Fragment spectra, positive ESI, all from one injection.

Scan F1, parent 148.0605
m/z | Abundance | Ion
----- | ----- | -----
148.060 | 6 | C5H10NO4+ (precursor)
130.966 | 28 | 
130.050 | 31 | C5H8NO3+ loss of H2O
125.961 | 8 | 
107.951 | 19 | 
105.034 | 7 | 
102.055 | 30 | C4H8NO2+ loss of CH2O2
97.008 | 7 | 
89.940 | 9 | 
84.045 | 100 | C4H6NO+ loss of CH2O2 + H2O
ID: C5H9NO4, seen as [M+H]+; assigned to glutamic acid, NC(CCC(=O)O)C(=O)O. Likely class: Carboxylic acids and derivatives. RT 85 s.
Structure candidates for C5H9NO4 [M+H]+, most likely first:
  glutamic acid, NC(CCC(=O)O)C(=O)O (94%)
  something else (6%)

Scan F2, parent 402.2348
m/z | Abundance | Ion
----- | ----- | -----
271.140 | 10 | C11H19N4O4+
231.170 | 16 | C11H23N2O3+
226.119 | 21 | C10H16N3O3+
225.076 | 13 | C11H13O5+
207.065 | 63 | C11H11O4+
175.039 | 10 | C10H7O3+
172.072 | 100 | C6H10N3O3+
169.097 | 9 | C8H13N2O2+
155.045 | 27 | C6H7N2O3+
136.076 | 10 | C8H10NO+
129.102 | 9 | C6H13N2O+
127.050 | 27 | C5H7N2O2+
116.071 | 16 | C5H10NO2+
110.072 | 7 | C5H8N3+
86.097 | 33 | C5H12N+
84.081 | 9 | C5H10N+
72.081 | 63 | C4H10N+
70.066 | 24 | C4H8N+
ID: C17H32N5O6+; most likely C17H31N5O6 as [M+H]+. No structure assigned. RT 132 s.

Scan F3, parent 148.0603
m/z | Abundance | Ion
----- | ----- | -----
148.060 | 5 | C5H10NO4+ (precursor)
130.050 | 34 | C5H8NO3+ loss of H2O
102.055 | 25 | C4H8NO2+ loss of CH2O2
85.048 | 6 | 
84.045 | 100 | C4H6NO+ loss of CH2O2 + H2O
56.050 | 6 | C3H6N+ loss of C2H4O4
ID: C5H9NO4, seen as [M+H]+. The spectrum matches glutamic acid, NC(CCC(=O)O)C(=O)O (MSI level 2). Class: Carboxylic acids and derivatives. RT 15 s.

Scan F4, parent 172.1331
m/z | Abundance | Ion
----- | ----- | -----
155.107 | 19 | C9H15O2+ loss of NH3
148.977 | 7 | 
142.146 | 21 | 
137.096 | 8 | C9H13O+ loss of H2O + NH3
130.966 | 7 | 
128.143 | 10 | 
119.086 | 9 | C9H11+ loss of 2 H2O + NH3
113.108 | 8 | 
110.105 | 10 | 
109.101 | 100 | C8H13+ loss of CH5NO2
101.116 | 7 | 
100.112 | 68 | 
95.086 | 10 | C7H11+ loss of C2H7NO2
86.097 | 10 | 
83.086 | 6 | C6H11+ loss of C3H7NO2
81.070 | 6 | C6H9+ loss of C3H9NO2
72.081 | 5 | 
67.055 | 54 | C5H7+
ID: Composition C9H18NO2+; not identified further. RT 211 s.

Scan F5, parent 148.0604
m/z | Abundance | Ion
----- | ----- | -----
148.060 | 5 | C5H10NO4+ (precursor)
130.967 | 9 | 
130.050 | 31 | C5H8NO3+ loss of H2O
107.951 | 5 | 
102.055 | 27 | C4H8NO2+ loss of CH2O2
85.048 | 5 | 
84.045 | 100 | C4H6NO+ loss of CH2O2 + H2O
ID: glutamic acid, C5H9NO4, [M+H]+, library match (level 2). SMILES NC(CCC(=O)O)C(=O)O. Class: Organic acids and derivatives > Carboxylic acids and derivatives. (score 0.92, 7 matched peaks). RT 54 s.

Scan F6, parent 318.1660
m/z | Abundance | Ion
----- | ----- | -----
302.171 | 4 | 
243.134 | 9 | C11H19N2O4+ loss of C2H5NO2
189.123 | 21 | C8H17N2O3+
189.087 | 15 | C7H13N2O4+
186.087 | 5 | C7H12N3O3+
161.092 | 17 | C6H13N2O3+
147.076 | 5 | C5H11N2O3+
143.082 | 13 | C6H11N2O2+
141.066 | 6 | C6H9N2O2+
130.050 | 12 | C5H8NO3+
116.071 | 18 | C5H10NO2+
98.061 | 7 | C5H8NO+
86.097 | 100 | C5H12N+
84.045 | 8 | C4H6NO+
74.097 | 7 | C4H12N+
74.061 | 6 | C3H8NO+
72.081 | 30 | C4H10N+
ID: C13H24N3O6+; most likely C13H23N3O6 as [M+H]+. No structure assigned. RT 46 s.

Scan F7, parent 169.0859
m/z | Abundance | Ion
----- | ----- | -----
151.075 | 14 | C9H11O2+ loss of H2O
135.080 | 11 | 
125.107 | 15 | 
125.096 | 30 | C8H13O+ loss of CO2
124.112 | 14 | 
123.081 | 82 | C8H11O+ loss of CH2O2
111.081 | 22 | C7H11O+ loss of C2H2O2
109.065 | 16 | C7H9O+ loss of C2H4O2
107.086 | 32 | C8H11+ loss of CH2O3
105.070 | 22 | C8H9+ loss of CH2O2 + H2O
100.112 | 22 | 
97.102 | 16 | C7H13+ loss of C2O3
95.086 | 100 | C7H11+ loss of C2H2O3
93.070 | 17 | C7H9+ loss of C2H4O3
83.086 | 13 | C6H11+ loss of C3H2O3
81.070 | 49 | C6H9+ loss of C3H4O3
79.055 | 46 | C6H7+ loss of C3H6O3
67.055 | 18 | C5H7+
ID: Composition C9H13O3+; not identified further. RT 146 s.

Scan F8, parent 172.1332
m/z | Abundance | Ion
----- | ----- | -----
155.107 | 18 | C9H15O2+ loss of NH3
149.940 | 9 | 
148.977 | 32 | 
142.147 | 8 | 
130.966 | 30 | 
125.961 | 6 | 
119.086 | 7 | C9H11+ loss of 2 H2O + NH3
110.105 | 12 | 
109.101 | 100 | C8H13+ loss of CH5NO2
107.951 | 8 | 
100.112 | 30 | 
99.081 | 37 | C6H11O+ loss of C3H7NO
95.086 | 8 | C7H11+ loss of C2H7NO2
89.940 | 8 | 
81.070 | 7 | C6H9+ loss of C3H9NO2
74.061 | 27 | 
67.055 | 49 | C5H7+
58.066 | 6 | 
ID: Composition C9H18NO2+; not identified further. RT 131 s.

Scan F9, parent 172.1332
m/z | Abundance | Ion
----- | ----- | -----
155.107 | 17 | C9H15O2+ loss of NH3
148.977 | 11 | 
142.146 | 15 | 
137.096 | 6 | C9H13O+ loss of H2O + NH3
130.966 | 12 | 
128.143 | 8 | 
119.086 | 7 | C9H11+ loss of 2 H2O + NH3
113.108 | 5 | 
110.105 | 7 | 
109.101 | 100 | C8H13+ loss of CH5NO2
101.116 | 4 | 
100.112 | 46 | 
95.086 | 9 | C7H11+ loss of C2H7NO2
86.097 | 6 | 
83.086 | 6 | C6H11+ loss of C3H7NO2
81.070 | 5 | C6H9+ loss of C3H9NO2
72.081 | 6 | 
67.055 | 53 | C5H7+
ID: Composition C9H18NO2+; not identified further. RT 175 s.

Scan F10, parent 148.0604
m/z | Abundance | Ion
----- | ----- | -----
148.060 | 6 | C5H10NO4+ (precursor)
130.966 | 19 | 
130.050 | 31 | C5H8NO3+ loss of H2O
130.008 | 4 | 
125.961 | 6 | 
107.951 | 12 | 
102.055 | 28 | C4H8NO2+ loss of CH2O2
97.008 | 4 | 
89.940 | 8 | 
85.048 | 7 | 
84.045 | 100 | C4H6NO+ loss of CH2O2 + H2O
56.050 | 5 | C3H6N+ loss of C2H4O4
ID: C5H9NO4, seen as [M+H]+; assigned to glutamic acid, NC(CCC(=O)O)C(=O)O. Likely class: Carboxylic acids and derivatives. RT 74 s.
Structure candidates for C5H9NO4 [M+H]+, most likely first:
  glutamic acid, NC(CCC(=O)O)C(=O)O (94%)
  something else (6%)

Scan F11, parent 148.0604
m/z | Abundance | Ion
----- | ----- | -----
148.060 | 6 | C5H10NO4+ (precursor)
130.966 | 39 | 
130.086 | 5 | 
130.050 | 30 | C5H8NO3+ loss of H2O
130.008 | 7 | 
125.961 | 11 | 
120.024 | 5 | 
107.951 | 21 | 
105.034 | 12 | 
102.055 | 30 | C4H8NO2+ loss of CH2O2
97.008 | 11 | 
89.940 | 11 | 
85.048 | 6 | 
84.045 | 100 | C4H6NO+ loss of CH2O2 + H2O
59.050 | 7 | C3H7O+ loss of C2H3NO3
56.050 | 5 | C3H6N+ loss of C2H4O4
ID: C5H9NO4, seen as [M+H]+; assigned to glutamic acid, NC(CCC(=O)O)C(=O)O. Likely class: Carboxylic acids and derivatives. RT 95 s.
Structure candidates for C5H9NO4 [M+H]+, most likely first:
  glutamic acid, NC(CCC(=O)O)C(=O)O (94%)
  something else (6%)

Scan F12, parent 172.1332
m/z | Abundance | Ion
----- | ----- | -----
155.107 | 17 | C9H15O2+ loss of NH3
137.096 | 6 | C9H13O+ loss of H2O + NH3
119.086 | 8 | C9H11+ loss of 2 H2O + NH3
111.081 | 4 | C7H11O+ loss of C2H7NO
110.105 | 10 | 
109.101 | 100 | C8H13+ loss of CH5NO2
100.112 | 10 | 
95.086 | 7 | C7H11+ loss of C2H7NO2
83.086 | 5 | C6H11+ loss of C3H7NO2
81.070 | 5 | C6H9+ loss of C3H9NO2
67.055 | 54 | C5H7+
59.050 | 4 | C3H7O+
ID: C9H18NO2+; most likely C9H14O2 as [M+NH4]+. No structure assigned. RT 163 s.

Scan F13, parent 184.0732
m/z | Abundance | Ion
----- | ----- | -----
184.073 | 100 | C5H15NO4P+ (precursor)
125.000 | 40 | C2H6O4P+ loss of C3H9N
87.100 | 4 | 
86.097 | 57 | C5H12N+ loss of H3PO4
60.082 | 11 | C3H10N+ protonated trimethylamine
ID: Level 2: Phosphocholine | C5H15NO4P | [M]+ | OP(=O)(O)OCC[N+](C)(C)C. Compound class: Organonitrogen compounds. RT 17 s.

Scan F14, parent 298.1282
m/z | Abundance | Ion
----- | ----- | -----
281.121 | 14 | 
280.118 | 99 | C14H18NO5+ loss of H2O
276.899 | 11 | 
262.107 | 31 | C14H16NO4+ loss of 2 H2O
234.113 | 100 | C13H16NO3+ loss of CH2O2 + H2O
216.102 | 11 | C13H14NO2+ loss of CH6O4
211.144 | 9 | 
198.091 | 11 | C13H12NO+
183.149 | 13 | 
166.086 | 15 | C9H12NO2+
156.081 | 11 | C11H10N+
144.081 | 8 | C10H10N+
132.081 | 19 | C9H10N+
131.058 | 15 | 
120.081 | 31 | C8H10N+
98.060 | 13 | C5H8NO+
86.097 | 22 | C5H12N+
70.066 | 58 | C4H8N+
ID: C14H20NO6+; most likely C14H19NO6 as [M+H]+. No structure assigned. RT 45 s.
Structure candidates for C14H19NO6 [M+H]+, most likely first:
  O=C(O)C(Cc1ccccc1)NCC1(O)OCC(O)C1O (25%)
  O=C(O)C(Cc1ccccc1)NCC(=O)C(O)C(O)CO (9%)
  something else (66%)

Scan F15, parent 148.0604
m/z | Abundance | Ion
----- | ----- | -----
148.060 | 6 | C5H10NO4+ (precursor)
130.050 | 31 | C5H8NO3+ loss of H2O
102.055 | 28 | C4H8NO2+ loss of CH2O2
85.048 | 5 | 
84.045 | 100 | C4H6NO+ loss of CH2O2 + H2O
ID: glutamic acid, C5H9NO4, [M+H]+, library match (level 2). SMILES O=C(O)CCC(N)C(=O)O. Compound class: Organic acids and derivatives / Carboxylic acids and derivatives. RT 38 s.

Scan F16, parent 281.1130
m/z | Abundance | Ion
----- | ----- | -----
265.008 | 15 | 
200.201 | 8 | 
170.042 | 28 | 
152.071 | 16 | C8H10NO2+
152.032 | 12 | 
147.076 | 15 | C5H11N2O3+
137.079 | 9 | 
136.076 | 25 | C8H10NO+
130.050 | 100 | C5H8NO3+
129.066 | 18 | C5H9N2O2+
120.966 | 7 | 
120.081 | 23 | C8H10N+
119.086 | 7 | C9H11+
107.049 | 25 | C7H7O+
86.097 | 14 | C5H12N+
84.045 | 14 | C4H6NO+
83.061 | 7 | C4H7N2+
72.081 | 7 | C4H10N+
ID: C13H17N2O5+; most likely C13H16N2O5 as [M+H]+. No structure assigned. Likely class: Carboxylic acids and derivatives. RT 41 s.
Structure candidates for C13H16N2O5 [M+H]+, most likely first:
  3-hydroxyphenylacetoylglutamine, NC(=O)CCC(NC(=O)Cc1cccc(O)c1)C(=O)O (24%)
  NC(=O)CCC(NC(=O)Cc1ccc(O)cc1)C(=O)O (in silico) (10%)
  something else (66%)

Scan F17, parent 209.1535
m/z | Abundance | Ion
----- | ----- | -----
209.154 | 29 | C13H21O2+ (precursor)
173.132 | 19 | C13H17+ loss of 2 H2O
167.143 | 23 | C11H19O+ loss of C2H2O
153.091 | 59 | C9H13O2+ loss of C4H8
151.112 | 76 | C10H15O+ loss of C3H6O
149.132 | 33 | C11H17+ loss of C2H4O2
135.080 | 21 | C9H11O+ loss of C4H10O
133.101 | 56 | C10H13+ loss of C3H8O2
125.096 | 22 | C8H13O+ loss of C5H8O
123.081 | 100 | C8H11O+ loss of C5H10O
109.102 | 24 | C8H13+
109.065 | 22 | C7H9O+
107.086 | 27 | C8H11+
99.081 | 46 | C6H11O+
99.045 | 39 | C5H7O2+
95.086 | 19 | C7H11+
93.070 | 40 | C7H9+
71.050 | 34 | C4H7O+
ID: Composition C13H21O2+; not identified further. RT 161 s.

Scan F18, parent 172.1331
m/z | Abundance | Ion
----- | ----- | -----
155.107 | 17 | C9H15O2+ loss of NH3
150.014 | 8 | 
149.940 | 7 | 
148.977 | 15 | 
142.146 | 28 | 
130.966 | 14 | 
128.143 | 12 | 
119.086 | 8 | C9H11+ loss of 2 H2O + NH3
113.108 | 9 | 
110.105 | 10 | 
109.101 | 100 | C8H13+ loss of CH5NO2
101.116 | 7 | 
100.112 | 85 | 
95.086 | 8 | C7H11+ loss of C2H7NO2
86.097 | 12 | 
83.086 | 7 | C6H11+ loss of C3H7NO2
72.081 | 10 | 
67.055 | 58 | C5H7+
ID: Composition C9H18NO2+; not identified further. RT 198 s.

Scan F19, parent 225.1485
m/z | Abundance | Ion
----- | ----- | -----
207.138 | 19 | C13H19O2+ loss of H2O
189.127 | 5 | C13H17O+ loss of 2 H2O
149.096 | 16 | C10H13O+ loss of C3H8O2
147.117 | 9 | C11H15+ loss of C2H6O3
125.060 | 4 | C7H9O2+
124.120 | 8 | 
123.117 | 100 | C9H15+
123.081 | 10 | C8H11O+
121.101 | 11 | C9H13+
119.086 | 4 | C9H11+
109.102 | 10 | C8H13+
107.086 | 7 | C8H11+
99.044 | 5 | C5H7O2+
95.086 | 5 | C7H11+
93.070 | 6 | C7H9+
90.977 | 6 | 
85.029 | 87 | C4H5O2+
81.070 | 12 | C6H9+
ID: Composition C13H21O3+; not identified further. RT 138 s.

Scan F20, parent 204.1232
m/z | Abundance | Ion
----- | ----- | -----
188.100 | 6 | 
187.096 | 77 | C9H15O4+ loss of NH3
176.972 | 4 | 
171.101 | 8 | 
170.089 | 10 | 
169.086 | 83 | C9H13O3+ loss of H2O + NH3
152.079 | 10 | 
151.075 | 98 | C9H11O2+ loss of 2 H2O + NH3
143.107 | 9 | C8H15O2+ loss of CH3NO2
141.091 | 23 | C8H13O2+ loss of CH5NO2
128.951 | 5 | 
124.084 | 11 | 
123.081 | 100 | C8H11O+ loss of CH7NO3
109.065 | 8 | C7H9O+ loss of C2H9NO3
105.070 | 8 | C8H9+ loss of CH9NO4
95.086 | 17 | C7H11+
81.070 | 13 | C6H9+
79.055 | 7 | C6H7+
ID: Composition C9H18NO4+; not identified further. RT 136 s.

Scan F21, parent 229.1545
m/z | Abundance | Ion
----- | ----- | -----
229.154 | 13 | C11H21N2O3+ (precursor)
211.940 | 4 | 
183.076 | 5 | 
169.086 | 4 | 
151.075 | 6 | 
117.074 | 8 | 
116.071 | 100 | C5H10NO2+
97.065 | 16 | 
87.100 | 4 | 
86.097 | 65 | C5H12N+
72.081 | 5 | C4H10N+
70.066 | 16 | C4H8N+
61.040 | 7 | 
ID: C11H20N2O3, [M+H]+: H-Ile-Pro-OH or an isomer (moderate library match). CCC(C)C(N)C(=O)N1CCCC1C(=O)O Alternative with the same formula: Leucylproline (CC(C)CC(N)C(=O)N1CCCC1C(=O)O). Compound class: Organic acids and derivatives > Carboxylic acids and derivatives. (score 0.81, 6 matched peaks). RT 61 s.

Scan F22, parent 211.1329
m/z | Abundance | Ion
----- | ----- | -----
211.132 | 5 | C12H19O3+ (precursor)
193.930 | 8 | 
187.917 | 8 | 
175.112 | 5 | C12H15O+ loss of 2 H2O
169.122 | 17 | C10H17O2+ loss of C2H2O
153.091 | 12 | C9H13O2+ loss of C3H6O
151.112 | 8 | C10H15O+ loss of C2H4O2
149.060 | 9 | C9H9O2+ loss of C3H10O
135.080 | 12 | C9H11O+ loss of C3H8O2
133.101 | 6 | C10H13+ loss of C2H6O3
109.065 | 23 | C7H9O+
100.048 | 7 | 
99.044 | 100 | C5H7O2+
95.086 | 5 | C7H11+
95.050 | 48 | C6H7O+
93.070 | 7 | C7H9+
88.076 | 6 | 
71.050 | 12 | C4H7O+
ID: Composition C12H19O3+; not identified further. RT 127 s.

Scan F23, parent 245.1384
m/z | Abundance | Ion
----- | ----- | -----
245.138 | 100 | C12H21O5+ (precursor)
227.128 | 45 | C12H19O4+ loss of H2O
185.117 | 25 | C10H17O3+ loss of C2H4O2
181.122 | 17 | C11H17O2+ loss of CH2O2 + H2O
163.112 | 53 | C11H15O+ loss of CH6O4
145.101 | 23 | C11H13+
139.112 | 42 | C9H15O+
135.117 | 26 | C10H15+
124.087 | 40 | 
121.101 | 79 | C9H13+
119.086 | 13 | C9H11+
111.117 | 14 | C8H15+
107.086 | 13 | C8H11+
93.070 | 21 | C7H9+
81.070 | 18 | C6H9+
79.055 | 17 | C6H7+
69.071 | 12 | C5H9+
67.055 | 12 | C5H7+
ID: Composition C12H21O5+; not identified further. RT 186 s.

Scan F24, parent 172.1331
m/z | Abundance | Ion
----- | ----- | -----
155.107 | 16 | C9H15O2+ loss of NH3
150.014 | 8 | 
148.977 | 10 | 
142.147 | 26 | 
137.096 | 7 | C9H13O+ loss of H2O + NH3
130.966 | 10 | 
128.144 | 13 | 
119.086 | 7 | C9H11+ loss of 2 H2O + NH3
113.108 | 7 | 
110.105 | 12 | 
109.101 | 100 | C8H13+ loss of CH5NO2
101.116 | 9 | 
100.112 | 90 | 
95.086 | 7 | C7H11+ loss of C2H7NO2
86.097 | 14 | 
83.086 | 7 | C6H11+ loss of C3H7NO2
72.081 | 8 | 
67.055 | 58 | C5H7+
ID: Composition C9H18NO2+; not identified further. RT 224 s.

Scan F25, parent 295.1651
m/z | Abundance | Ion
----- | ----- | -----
295.165 | 5 | C15H23N2O4+ (precursor)
137.079 | 11 | 
136.076 | 100 | C8H10NO+
132.102 | 7 | C6H14NO2+
119.049 | 9 | C8H7O+
91.055 | 4 | C7H7+
86.097 | 10 | C5H12N+
72.081 | 4 | C4H10N+
ID: [M+H]+ of C15H22N2O4: H-Tyr-Leu-OH, CC(C)CC(NC(=O)C(N)Cc1ccc(O)cc1)C(=O)O, or an isomer much like it. Likely class: Carboxylic acids and derivatives. RT 97 s.
Structure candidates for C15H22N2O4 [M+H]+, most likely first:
  H-Tyr-Leu-OH, CC(C)CC(NC(=O)C(N)Cc1ccc(O)cc1)C(=O)O (20%)
  H-Tyr-Ile-OH, CCC(C)C(NC(=O)C(N)Cc1ccc(O)cc1)C(=O)O (9%)
  something else (71%)

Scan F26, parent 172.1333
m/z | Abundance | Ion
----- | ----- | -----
155.107 | 17 | C9H15O2+ loss of NH3
148.977 | 6 | 
137.096 | 6 | C9H13O+ loss of H2O + NH3
130.966 | 6 | 
119.086 | 7 | C9H11+ loss of 2 H2O + NH3
111.081 | 4 | C7H11O+ loss of C2H7NO
110.105 | 10 | 
109.101 | 100 | C8H13+ loss of CH5NO2
100.112 | 10 | 
95.086 | 7 | C7H11+ loss of C2H7NO2
83.086 | 6 | C6H11+ loss of C3H7NO2
81.070 | 6 | C6H9+ loss of C3H9NO2
67.055 | 56 | C5H7+
59.050 | 4 | C3H7O+
ID: C9H18NO2+; most likely C9H14O2 as [M+NH4]+. No structure assigned. RT 141 s.

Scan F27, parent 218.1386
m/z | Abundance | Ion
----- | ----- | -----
184.105 | 16 | 
183.102 | 100 | C10H15O3+ loss of H2O + NH3
172.952 | 15 | 
166.094 | 4 | 
165.091 | 27 | C10H13O2+ loss of 2 H2O + NH3
155.107 | 12 | C9H15O2+ loss of CH5NO2
154.941 | 10 | 
141.091 | 6 | C8H13O2+ loss of C2H7NO2
137.096 | 5 | C9H13O+ loss of CH7NO3
127.076 | 8 | C7H11O2+ loss of C3H9NO2
125.060 | 6 | C7H9O2+ loss of C3H11NO2
123.081 | 9 | C8H11O+ loss of C2H9NO3
99.044 | 33 | C5H7O2+
ID: C10H20NO4+; most likely C10H16O4 as [M+NH4]+. No structure assigned. RT 96 s.
Structure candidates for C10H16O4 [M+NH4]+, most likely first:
  6,9-dioxo-decanoic acid, CC(=O)CCC(=O)CCCCC(=O)O (17%)
  something else (83%)

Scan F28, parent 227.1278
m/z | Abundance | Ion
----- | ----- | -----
193.122 | 6 | 
191.107 | 11 | C12H15O2+ loss of 2 H2O
167.070 | 9 | C9H11O3+ loss of C3H8O
163.940 | 9 | 
156.138 | 7 | 
151.112 | 8 | C10H15O+ loss of C2H4O3
150.063 | 6 | 
149.060 | 100 | C9H9O2+ loss of C3H10O2
133.101 | 6 | C10H13+ loss of C2H6O4
123.081 | 11 | C8H11O+
121.101 | 6 | C9H13+
109.101 | 9 | C8H13+
105.034 | 30 | C7H5O+
99.044 | 30 | C5H7O2+
95.086 | 38 | C7H11+
90.977 | 22 | 
72.081 | 18 | 
71.050 | 6 | C4H7O+
ID: Composition C12H19O4+; not identified further. RT 190 s.

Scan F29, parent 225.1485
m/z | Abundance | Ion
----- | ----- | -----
209.154 | 33 | 
191.143 | 27 | 
189.127 | 26 | C13H17O+ loss of 2 H2O
167.107 | 38 | C10H15O2+ loss of C3H6O
165.055 | 32 | 
155.070 | 30 | C8H11O3+ loss of C5H10
151.112 | 66 | C10H15O+ loss of C3H6O2
149.096 | 100 | C10H13O+ loss of C3H8O2
147.117 | 28 | C11H15+ loss of C2H6O3
125.096 | 26 | C8H13O+
123.081 | 74 | C8H11O+
121.101 | 94 | C9H13+
107.086 | 38 | C8H11+
99.081 | 38 | C6H11O+
99.045 | 44 | C5H7O2+
95.086 | 32 | C7H11+
93.070 | 33 | C7H9+
90.977 | 30 | 
ID: Composition C13H21O3+; not identified further. RT 165 s.

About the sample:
Source: Homo sapiens
MS platform: Q Exactive
Study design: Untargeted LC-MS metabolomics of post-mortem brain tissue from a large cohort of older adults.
Material: brain tissue
Data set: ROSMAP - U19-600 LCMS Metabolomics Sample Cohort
